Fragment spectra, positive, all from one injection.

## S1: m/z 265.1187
m=83.0606 h=46 "C4H7N2+"; m=84.0446 h=175 "C4H6NO+"; m=91.0544 h=119 "C7H7+ benzyl/tropylium"; m=101.0711 h=31 "C4H9N2O+"; m=129.0662 h=130 "C5H9N2O2+"; m=130.0503 h=1000 "C5H8NO3+"; m=131.0537 h=56; m=136.0762 h=172 "C8H10NO+"; m=147.0768 h=115 "C5H11N2O3+"; m=265.1186 h=21 "C13H17N2O4+ precursor"
-> Neutral formula C13H16N2O4 ([M+H]+); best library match Phenylacetylglutamine, SMILES NC(=O)CCC(NC(=O)Cc1ccccc1)C(=O)O. It comes off at 1.9 min.

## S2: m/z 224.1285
m=58.0657 h=178 "C3H8N+"; m=60.0812 h=91 "C3H10N+"; m=79.0545 h=95 "C6H7+"; m=91.0543 h=31 "C7H7+"; m=93.0701 h=303 "C7H9+"; m=94.0734 h=43; m=95.0493 h=30 "C6H7O+"; m=113.9640 h=90; m=121.0651 h=191 "C8H9O+"; m=122.0684 h=39; m=131.9746 h=36; m=137.9646 h=74; m=141.9590 h=80; m=155.9751 h=174; m=156.9827 h=70; m=159.9696 h=61; m=165.0550 h=369 "C9H9O3+ (C3H9N lost)"; m=174.9933 h=37; m=177.9568 h=130; m=182.9622 h=45; m=200.9727 h=147; m=224.1284 h=1000 "C12H18NO3+ precursor"
-> Composition C12H18NO3+; not identified further. It comes off at 2.1 min.

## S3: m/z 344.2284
m=87.0442 h=31; m=89.0599 h=1000 "C4H9O2+"; m=90.0632 h=46; m=133.0864 h=586 "C6H13O3+"; m=134.0896 h=39; m=177.1126 h=124 "C8H17O4+"; m=283.1760 h=23; m=327.2017 h=233 "C14H31O8+ (NH3 lost)"; m=328.2057 h=30
-> Best structure, with high confidence: heptaethylene glycol, OCCOCCOCCOCCOCCOCCOCCO (C14H30O8, [M+NH4]+). Class: Organooxygen compounds. It comes off at 2.2 min.
Ranked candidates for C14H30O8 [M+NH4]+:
- heptaethylene glycol, OCCOCCOCCOCCOCCOCCOCCO (0.96)
- not listed (0.04)

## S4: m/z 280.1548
m=60.0813 h=174 "C3H10N+ protonated trimethylamine"; m=68.0651 h=23; m=82.9450 h=28; m=85.0286 h=1000 "C4H5O2+ acylcarnitine marker"; m=86.0319 h=43; m=91.0544 h=56 "C7H7+ benzyl/tropylium"; m=142.9176 h=25; m=144.1026 h=25 "C7H14NO2+"; m=149.0235 h=27; m=221.0815 h=91 "C12H13O4+ (C3H9N lost)"; m=234.9612 h=32; m=280.1547 h=449 "C15H22NO4+ precursor"
-> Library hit: Phenylacetyl-carnitine; C15H22NO4; [M]+; OC(=O)CC(C[N+](C)(C)C)OC(=O)Cc1ccccc1. It comes off at 2.3 min.

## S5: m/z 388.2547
m=87.0443 h=36; m=89.0599 h=1000 "C4H9O2+"; m=90.0632 h=44; m=133.0864 h=682 "C6H13O3+"; m=134.0896 h=39; m=177.1126 h=148 "C8H17O4+"; m=371.2283 h=198 "C16H35O9+ (NH3 lost)"; m=372.2313 h=41
-> Best structure, with high confidence: Octaethylene glycol, OCCOCCOCCOCCOCCOCCOCCOCCO (C16H34O9, [M+NH4]+). It comes off at 2.4 min.
Ranked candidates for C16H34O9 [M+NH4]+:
- Octaethylene glycol, OCCOCCOCCOCCOCCOCCOCCOCCO (0.90)
- not listed (0.10)

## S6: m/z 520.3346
m=87.0442 h=99 "C4H7O2+"; m=89.0599 h=1000 "C4H9O2+"; m=90.0632 h=44; m=131.0708 h=29 "C6H11O3+"; m=133.0864 h=578 "C6H13O3+"; m=134.0897 h=35; m=177.1127 h=104 "C8H17O4+"; m=221.1389 h=22 "C10H21O5+"
-> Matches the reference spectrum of undecaethylene glycol. Formula C22H46O12, ion [M+NH4]+, structure C(COCCOCCOCCOCCOCCO)OCCOCCOCCOCCOCCO. Belongs to Organic oxygen compounds / Organooxygen compounds. It comes off at 2.6 min.

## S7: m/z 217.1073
m=55.0548 h=71 "C4H7+"; m=80.9481 h=91; m=82.9450 h=29; m=83.0494 h=135 "C5H7O+"; m=83.0857 h=22; m=85.0649 h=39; m=89.0234 h=26; m=89.0598 h=105 "C4H9O2+"; m=90.9766 h=34; m=101.0600 h=143 "C5H9O2+"; m=111.0443 h=682 "C6H7O2+"; m=112.0476 h=44; m=127.0758 h=62 "C7H11O2+ (C3H6O3 lost)"; m=129.0550 h=177 "C6H9O3+ (C4H8O2 lost)"; m=155.0706 h=1000 "C8H11O3+ (C2H6O2 lost)"; m=156.0738 h=104; m=173.0813 h=793 "C8H13O4+ (C2H4O lost)"; m=174.0846 h=87; m=199.0974 h=81 "C10H15O4+ (H2O lost)"; m=217.1073 h=658 "C10H17O5+ precursor"
-> Composition C10H17O5+; not identified further. It comes off at 2.7 min.

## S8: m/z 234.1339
m=54.9369 h=59; m=71.9193 h=51; m=77.0843 h=60; m=101.0597 h=61 "C5H9O2+"; m=111.0443 h=240 "C6H7O2+"; m=113.9642 h=77; m=155.0707 h=371 "C8H11O3+ (C2H9NO2 lost)"; m=173.0812 h=554 "C8H13O4+ (C2H7NO lost)"; m=199.0970 h=89 "C10H15O4+ (H2O + NH3 lost)"; m=209.7612 h=70; m=217.1075 h=1000 "C10H17O5+ (NH3 lost)"; m=218.1105 h=122
-> Composition C10H20NO5+; not identified further. It comes off at 2.7 min.

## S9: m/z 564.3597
m=73.0652 h=26 "C4H9O+"; m=86.0401 h=21; m=87.0442 h=101 "C4H7O2+"; m=89.0599 h=1000 "C4H9O2+"; m=90.0632 h=37; m=129.8249 h=20; m=133.0864 h=494 "C6H13O3+"; m=134.0896 h=45; m=153.8814 h=21; m=177.1127 h=116 "C8H17O4+"; m=178.1161 h=24; m=306.0003 h=20; m=366.9921 h=23
-> Tentative: dodecaethylene glycol (C24H50O13, [M+NH4]+), OCCOCCOCCOCCOCCOCCOCCOCCOCCOCCOCCOCCO, or a close isomer. It comes off at 2.7 min.

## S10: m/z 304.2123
m=60.0813 h=111 "C3H10N+"; m=83.0859 h=29; m=85.0286 h=1000 "C4H5O2+"; m=86.0319 h=36; m=90.9768 h=171; m=91.8903 h=22; m=97.1014 h=40 "C7H13+"; m=103.0392 h=55 "C4H7O3+"; m=103.0625 h=21; m=125.0965 h=70 "C8H13O+"; m=144.1018 h=23; m=145.0499 h=94 "C6H9O4+"; m=227.1281 h=30; m=245.1384 h=49 "C12H21O5+ (C3H9N lost)"; m=304.2122 h=628 "C15H30NO5+ precursor"
-> Lipid: CAR 8:0;O (C15H29NO5, [M+H]+). It comes off at 2.7 min.

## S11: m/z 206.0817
m=54.0469 h=72; m=73.0651 h=331; m=80.9482 h=72; m=84.9599 h=725; m=86.0965 h=151; m=90.9768 h=110; m=118.0654 h=813 "C8H8N+ (C3H4O3 lost)"; m=125.9866 h=238; m=126.1281 h=118; m=130.0657 h=512 "C9H8N+ (C2H4O3 lost)"; m=131.0691 h=78; m=132.0811 h=182 "C9H10N+ (C2H2O3 lost)"; m=140.0156 h=69; m=143.9973 h=210; m=144.0814 h=124 "C10H10N+ (CH2O3 lost)"; m=146.0604 h=583 "C9H8NO+ (C2H4O2 lost)"; m=160.0758 h=1000 "C10H10NO+ (CH2O2 lost)"; m=161.0791 h=91; m=170.0604 h=296 "C11H8NO+ (2 H2O lost)"; m=184.9698 h=100; m=188.0711 h=745 "C11H10NO2+ (H2O lost)"; m=206.0816 h=512 "C11H12NO3+ precursor"
-> Level 3: C11H11NO3 | [M+H]+ | Indolelactic acid or isomer | O=C(O)C(O)Cc1c[nH]c2ccccc12. (Organoheterocyclic compounds > Indoles and derivatives). It comes off at 2.8 min.

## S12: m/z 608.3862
m=54.0520 h=31; m=87.0441 h=131 "C4H7O2+"; m=89.0598 h=1000 "C4H9O2+"; m=90.0631 h=39; m=91.8891 h=89; m=118.8635 h=36; m=133.0863 h=512 "C6H13O3+"; m=151.0193 h=36; m=177.1126 h=93 "C8H17O4+"; m=193.8873 h=39; m=213.0265 h=36; m=290.0482 h=39; m=307.0780 h=39; m=348.3799 h=35; m=426.0127 h=42
-> Best structure, with high confidence: HO-PEG13-OH, OCCOCCOCCOCCOCCOCCOCCOCCOCCOCCOCCOCCOCCO (C26H54O14, [M+NH4]+). Class: Organooxygen compounds. It comes off at 2.8 min.
Ranked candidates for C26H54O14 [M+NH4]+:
- HO-PEG13-OH, OCCOCCOCCOCCOCCOCCOCCOCCOCCOCCOCCOCCOCCO (0.95)
- not listed (0.05)

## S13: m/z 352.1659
m=59.0185 h=41; m=75.9453 h=43; m=80.9480 h=71; m=90.9769 h=60; m=91.8895 h=98; m=105.9838 h=50; m=113.1247 h=49; m=120.0811 h=1000 "C8H10N+"; m=121.0845 h=135; m=188.0711 h=660 "C11H10NO2+"; m=189.0743 h=96; m=205.0976 h=410 "C11H13N2O2+"; m=206.1010 h=90; m=260.8774 h=50; m=265.7542 h=49
-> H-phe-trp-oh, NC(Cc1ccccc1)C(=O)NC(Cc1c[nH]c2ccccc12)C(=O)O or a close isomer (C20H21N3O3, [M+H]+). Class: Carboxylic acids and derivatives. It comes off at 2.8 min.
Ranked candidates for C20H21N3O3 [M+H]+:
- H-phe-trp-oh, NC(Cc1ccccc1)C(=O)NC(Cc1c[nH]c2ccccc12)C(=O)O (0.98)
- not listed (0.02)

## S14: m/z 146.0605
m=64.9277 h=43; m=72.0811 h=33; m=84.0445 h=48; m=84.0808 h=40; m=86.0602 h=24; m=86.9560 h=31; m=88.9527 h=45; m=91.0542 h=32; m=91.8891 h=24; m=100.0757 h=37; m=100.1122 h=528; m=101.1155 h=47; m=105.9540 h=63; m=118.0349 h=44; m=118.0654 h=1000 "C8H8N+ (CO lost)"; m=118.9675 h=47; m=119.0689 h=53; m=121.9666 h=28; m=122.0196 h=155; m=123.9648 h=244; m=130.0503 h=34; m=146.0604 h=433 "C9H8NO+ precursor"
-> Composition C9H8NO+; not identified further. Class: Indoles and derivatives. It comes off at 2.9 min.

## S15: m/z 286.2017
m=60.0813 h=110 "C3H10N+"; m=85.0286 h=1000 "C4H5O2+"; m=86.0319 h=34; m=97.1013 h=53 "C7H13+"; m=144.1025 h=26; m=227.1278 h=94 "C12H19O4+ (C3H9N lost)"; m=228.1317 h=25; m=286.2015 h=489 "C15H28NO4+ precursor"
-> Composition C15H28NO4+; not identified further. Class: Fatty Acyls. It comes off at 3.1 min.

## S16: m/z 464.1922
m=84.0810 h=42 "C5H10N+"; m=86.0965 h=26; m=112.0759 h=52 "C6H10NO+"; m=137.0602 h=144 "C8H9O2+"; m=143.0494 h=29; m=171.0445 h=23; m=175.0761 h=49 "C11H11O2+"; m=203.0709 h=954 "C12H11O3+"; m=204.0745 h=93; m=288.1596 h=1000 "C17H22NO3+"; m=289.1631 h=199; m=431.6507 h=21; m=464.1924 h=98 "C23H30NO9+ precursor"
-> C23H30NO9+; most likely C23H29NO9 as [M+H]+. No structure assigned. Class: Organooxygen compounds. It comes off at 3.3 min.
Ranked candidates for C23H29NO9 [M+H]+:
- COc1cc(C=CC=CC(=O)N2CCCCC2)ccc1OC1OC(C(=O)O)C(O)C(O)C1O (in silico) (0.21)
- COc1ccc(C=CC=CC(=O)N2CCCCC2)cc1OC1OC(C(=O)O)C(O)C(O)C1O (in silico) (0.03)
- not listed (0.76)

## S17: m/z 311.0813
m=68.0499 h=31; m=92.0496 h=136 "C6H6N+"; m=108.0446 h=335 "C6H6NO+"; m=109.0481 h=27; m=110.0604 h=26 "C6H8NO+"; m=127.0506 h=21 "C5H7N2O2+"; m=154.0615 h=27 "C6H8N3O2+"; m=155.0694 h=46; m=156.0117 h=633 "C6H6NO2S+"; m=156.0771 h=780 "C6H10N3O2+"; m=157.0151 h=38; m=157.0803 h=58; m=158.0075 h=17; m=173.0587 h=28; m=218.0234 h=114 "C6H8N3O4S+ (C6H7N lost)"; m=230.0801 h=27; m=236.0338 h=17; m=245.1037 h=200 "C12H13N4O2+ (H2O2S lost)"; m=246.1078 h=17; m=311.0813 h=1000 "C12H15N4O4S+ precursor"
-> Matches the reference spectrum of Sulfadimethoxine. Formula C12H14N4O4S, ion [M+H]+, structure COc1cc(NS(=O)(=O)c2ccc(N)cc2)nc(OC)n1. The spectrum does not separate it from Sulfadoxine (COc1ncnc(NS(=O)(=O)c2ccc(N)cc2)c1OC). It comes off at 3.4 min.

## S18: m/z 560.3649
m=73.0287 h=21; m=73.0651 h=24; m=87.0443 h=336 "C4H7O2+"; m=88.0476 h=25; m=89.0599 h=1000 "C4H9O2+"; m=90.0631 h=49; m=107.0706 h=26; m=131.0707 h=65 "C6H11O3+"; m=133.0864 h=385 "C6H13O3+"; m=134.0896 h=36; m=175.0968 h=28; m=177.1126 h=86 "C8H17O4+"
-> C25H54NO12+; most likely C25H50O12 as [M+NH4]+. No structure assigned. It comes off at 3.4 min.
Ranked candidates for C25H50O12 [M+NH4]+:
- C=CCOCCOCCOCCOCCOCCOCCOCCOCCOCCOCCOCCO (0.44)
- CC(C)(C)OC(=O)CCOCCOCCOCCOCCOCCOCCOCCOCCOCCO (0.05)
- C=C(C)OCCOCCOCCOCCOCCOCCOCCOCCOCCOCCOCCO (in silico) (0.03)
- not listed (0.48)

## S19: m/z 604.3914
m=54.0032 h=21; m=72.8968 h=28; m=73.0651 h=44 "C4H9O+"; m=87.0442 h=380 "C4H7O2+"; m=89.0599 h=1000 "C4H9O2+"; m=90.0631 h=39; m=90.9981 h=26; m=91.8901 h=46; m=113.0602 h=39; m=131.0709 h=52 "C6H11O3+"; m=131.1269 h=24; m=133.0864 h=437 "C6H13O3+"; m=134.0898 h=45; m=175.0971 h=43 "C8H15O4+"; m=177.1126 h=44 "C8H17O4+"; m=185.0352 h=25; m=205.9599 h=29; m=343.7086 h=30; m=369.8733 h=27; m=388.9568 h=27
-> C27H58NO13+; most likely C27H54O13 as [M+NH4]+. No structure assigned. It comes off at 3.5 min.
Ranked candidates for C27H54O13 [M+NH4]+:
- CC(C)(C)OC(=O)CCOCCOCCOCCOCCOCCOCCOCCOCCOCCOCCO (0.29)
- C=CCOCCOCCOCCOCCOCCOCCOCCOCCOCCOCCOCCOCCO (0.14)
- COC(=O)CCOCCOCCOCCOCCOCCOCCOCCOCCOCCOCCOC(C)C (0.08)
- not listed (0.49)

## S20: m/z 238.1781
m=58.0657 h=107 "C3H8N+"; m=60.0813 h=60 "C3H10N+"; m=86.0966 h=162 "C5H12N+"; m=89.0599 h=88; m=97.0649 h=53 "C6H9O+"; m=101.0600 h=108 "C5H9O2+"; m=121.1015 h=289 "C9H13+"; m=123.0807 h=1000 "C8H11O+"; m=124.0842 h=57; m=126.1281 h=87 "C8H16N+"; m=135.0447 h=80; m=135.1171 h=53 "C10H15+"; m=137.0967 h=144 "C9H13O+"; m=139.1127 h=72 "C9H15O+ (C3H10NNaO lost)"; m=159.1174 h=52; m=160.1204 h=59; m=163.1120 h=90; m=179.1071 h=124; m=180.1104 h=76; m=181.1227 h=66; m=192.0584 h=51; m=216.9515 h=83
-> Composition C12H25NNaO2+; not identified further. Another ion of the same compound would help confirm this. It comes off at 3.6 min.

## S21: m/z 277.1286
m=80.9481 h=84; m=105.0185 h=53 "C3H5O4+"; m=129.0187 h=123 "C5H5O4+"; m=133.0500 h=159 "C5H9O4+"; m=139.0029 h=27; m=157.0498 h=1000 "C7H9O4+"; m=158.0534 h=56; m=203.0922 h=38 "C9H15O5+ (C3H6O2 lost)"
-> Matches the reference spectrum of Triethyl citrate. Formula C12H20O7, ion [M+H]+, structure CCOC(=O)CC(O)(CC(=O)OCC)C(=O)OCC. It comes off at 3.6 min.

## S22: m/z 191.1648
m=57.0705 h=169 "C4H9+"; m=59.0497 h=1000 "C3H7O+"; m=60.0530 h=34; m=69.9751 h=24; m=100.0245 h=35; m=105.0701 h=46; m=105.9632 h=30; m=107.9601 h=41; m=110.0090 h=110; m=128.0197 h=450; m=133.0652 h=79; m=142.0456 h=29; m=146.0304 h=55; m=178.1685 h=35
-> C10H23O3+; most likely C10H22O3 as [M+H]+. No structure assigned. It comes off at 3.6 min.
Ranked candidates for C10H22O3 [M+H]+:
- 1-(1-butoxypropan-2-yloxy)propan-2-ol, CCCCOCC(C)OCC(C)O (0.27)
- 2-(2-butoxypropoxy)propan-1-ol, CCCCOC(C)COC(C)CO (0.05)
- 3-(3-butoxypropoxy)propan-1-ol, CCCCOCCCOCCCO (in silico) (0.03)
- 1-(2-butoxypropoxy)propan-2-ol, CCCCOC(C)COCC(C)O (0.03)
- not listed (0.62)

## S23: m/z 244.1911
m=55.0547 h=30; m=69.0702 h=32; m=81.0701 h=108 "C6H9+"; m=83.0857 h=84 "C6H11+"; m=93.0700 h=38; m=95.0856 h=84 "C7H11+"; m=97.0651 h=27; m=97.1013 h=57 "C7H13+"; m=100.0758 h=40; m=107.0858 h=71 "C8H11+"; m=121.1015 h=71 "C9H13+"; m=124.1124 h=32; m=163.1482 h=158 "C12H19+ (CH7NO3 lost)"; m=173.1328 h=45 "C13H17+ (H9NO3 lost)"; m=180.1750 h=306 "C12H22N+ (CH2O2 + H2O lost)"; m=181.1591 h=64 "C12H21O+ (CH5NO2 lost)"; m=181.1783 h=46; m=198.1859 h=45 "C12H24NO+ (CH2O2 lost)"; m=208.1701 h=118 "C13H22NO+ (2 H2O lost)"; m=226.1804 h=1000 "C13H24NO2+ (H2O lost)"; m=226.2167 h=73; m=227.1837 h=156
-> C13H26NO3+; most likely C13H25NO3 as [M+H]+. No structure assigned. Class: Fatty Acyls. It comes off at 3.8 min.
Ranked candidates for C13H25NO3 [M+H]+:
- 13-amino-13-oxotridecanoic acid, NC(=O)CCCCCCCCCCCC(=O)O (in silico) (0.21)
- not listed (0.79)

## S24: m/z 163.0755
m=54.0792 h=36; m=57.0704 h=46; m=75.9171 h=44; m=76.9198 h=45; m=89.0795 h=43; m=91.0546 h=49 "C7H7+ (C3H4O2 lost)"; m=99.9746 h=38; m=100.0244 h=106; m=101.9636 h=43; m=105.0337 h=1000 "C7H5O+ (C3H6O lost)"; m=106.0370 h=67; m=106.1109 h=42; m=117.0550 h=58; m=139.9824 h=89; m=140.0301 h=216; m=144.8924 h=39; m=148.0260 h=46; m=163.0757 h=332 "C10H11O2+ precursor"
-> Composition C10H11O2+; not identified further. It comes off at 3.8 min.
Ranked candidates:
- 3-hydroxypropyl benzoate, O=C(OCCCO)c1ccccc1 as [M+H-H2O]+ (0.04)
- Benzoylacetone, CC(=O)CC(=O)c1ccccc1 as [M+H]+ (0.04)
- Allyl benzoate, C=CCOC(=O)c1ccccc1 as [M+H]+ (0.04)
- not listed (0.88)

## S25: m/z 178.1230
m=58.0656 h=255 "C3H8N+"; m=61.9379 h=68; m=74.9871 h=58; m=76.1029 h=55; m=88.0217 h=259; m=119.0496 h=489 "C8H7O+ (C3H9N lost)"; m=121.1015 h=70 "C9H13+ (C2H3NO lost)"; m=137.0966 h=128 "C9H13O+ (C2H3N lost)"; m=178.1230 h=1000 "C11H16NO+ precursor"
-> Composition C11H16NO+; not identified further. It comes off at 3.9 min.
Ranked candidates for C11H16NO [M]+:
- trimethyl(phenacyl)azanium, C[N+](C)(C)CC(=O)c1ccccc1 (0.25)
- (2-formylphenyl)methyl-trimethylazanium, C[N+](C)(C)Cc1ccccc1C=O (0.11)
- trimethyl-(4-methylbenzoyl)azanium, Cc1ccc(C(=O)[N+](C)(C)C)cc1 (0.05)
- not listed (0.59)

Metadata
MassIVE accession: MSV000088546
